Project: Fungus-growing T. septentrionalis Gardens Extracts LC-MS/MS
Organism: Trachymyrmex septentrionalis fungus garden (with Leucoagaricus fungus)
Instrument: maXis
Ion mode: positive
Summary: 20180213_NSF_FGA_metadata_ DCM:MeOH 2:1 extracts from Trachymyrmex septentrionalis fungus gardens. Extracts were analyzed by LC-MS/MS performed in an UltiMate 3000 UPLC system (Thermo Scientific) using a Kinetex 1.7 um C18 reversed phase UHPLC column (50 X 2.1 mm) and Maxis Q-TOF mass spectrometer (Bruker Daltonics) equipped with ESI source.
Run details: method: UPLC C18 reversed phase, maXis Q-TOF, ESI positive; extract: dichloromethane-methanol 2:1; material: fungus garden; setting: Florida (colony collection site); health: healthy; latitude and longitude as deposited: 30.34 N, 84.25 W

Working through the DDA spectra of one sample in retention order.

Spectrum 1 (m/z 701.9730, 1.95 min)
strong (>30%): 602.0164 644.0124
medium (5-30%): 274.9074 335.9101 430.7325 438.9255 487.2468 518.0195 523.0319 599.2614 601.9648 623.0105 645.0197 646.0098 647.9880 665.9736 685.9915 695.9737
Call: Fragments: 647.9880 C19H20BrFNO18+, 646.0098 C20H22BrFNO17+, 644.0124 C20H23BrNO18+, 602.0164 C19H22BrFNO15+, 601.9648 C17H17BrNO18+. Best formula C20H23BrFNO18 as [M+K]+; not identified further.

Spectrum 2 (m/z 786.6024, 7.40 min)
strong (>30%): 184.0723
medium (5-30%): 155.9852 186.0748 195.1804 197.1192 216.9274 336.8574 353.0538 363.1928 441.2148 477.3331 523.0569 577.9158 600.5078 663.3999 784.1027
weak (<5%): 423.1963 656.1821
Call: Fragments: 600.5078 C35H71NO4P+, 363.1928 C17H32O6P+, 184.0723 C5H15NO4P+, 155.9852 C5H3NO3P+. Fragments are those of a phosphatidylcholine. Mass fits PC 36:2, C44H84NO8P, as [M+H]+. Only the total of carbons and double bonds is known.

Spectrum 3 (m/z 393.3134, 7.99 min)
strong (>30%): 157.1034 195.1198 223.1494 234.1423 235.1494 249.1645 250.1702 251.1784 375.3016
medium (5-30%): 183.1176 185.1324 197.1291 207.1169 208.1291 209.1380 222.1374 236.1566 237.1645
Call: Assigned ions: 251.1784 C19H23+, 249.1645 C19H21+, 235.1494 C18H19+, 223.1494 C17H19+. Best ion formula, uncertain: C28H41O+. (p = 0.86)

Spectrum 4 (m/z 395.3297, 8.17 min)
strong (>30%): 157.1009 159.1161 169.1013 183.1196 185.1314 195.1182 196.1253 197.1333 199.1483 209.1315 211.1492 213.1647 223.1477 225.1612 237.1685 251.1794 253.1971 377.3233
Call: Fragments: 251.1794 C19H23+, 213.1647 C16H21+, 211.1492 C16H19+, 197.1333 C15H17+, 169.1013 C13H13+, 157.1009 C12H13+. The ion is C28H43O+. Likely class: Steroids and steroid derivatives. (p = 1.00).
Structure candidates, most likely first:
  0.31 Cerevisterol, CC(C)C(C)C=CC(C)C1CCC2C3=CC(O)C4(O)CC(O)CCC4(C)C3CCC21C as [M+H-2H2O]+
  0.14 ergosta-5,7,22,24(28)-tetraen-3beta-ol, C=C(C=CC(C)C1CCC2C3=CC=C4CC(O)CCC4(C)C3CCC21C)C(C)C as [M+H]+
  0.06 2beta,3beta,12alpha-trihydroxyergosta-7,22-diene, CC(C)C(C)C=CC(C)C1CCC2C3=CCC4CC(O)C(O)CC4(C)C3CC(O)C21C as [M+H-2H2O]+
  0.49 other

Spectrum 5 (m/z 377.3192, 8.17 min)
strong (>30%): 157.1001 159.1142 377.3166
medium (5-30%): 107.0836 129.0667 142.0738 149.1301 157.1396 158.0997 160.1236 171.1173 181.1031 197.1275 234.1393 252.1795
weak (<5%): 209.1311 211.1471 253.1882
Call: The ion is C28H41+. Another ion of the same compound would help confirm this. (p = 0.97)
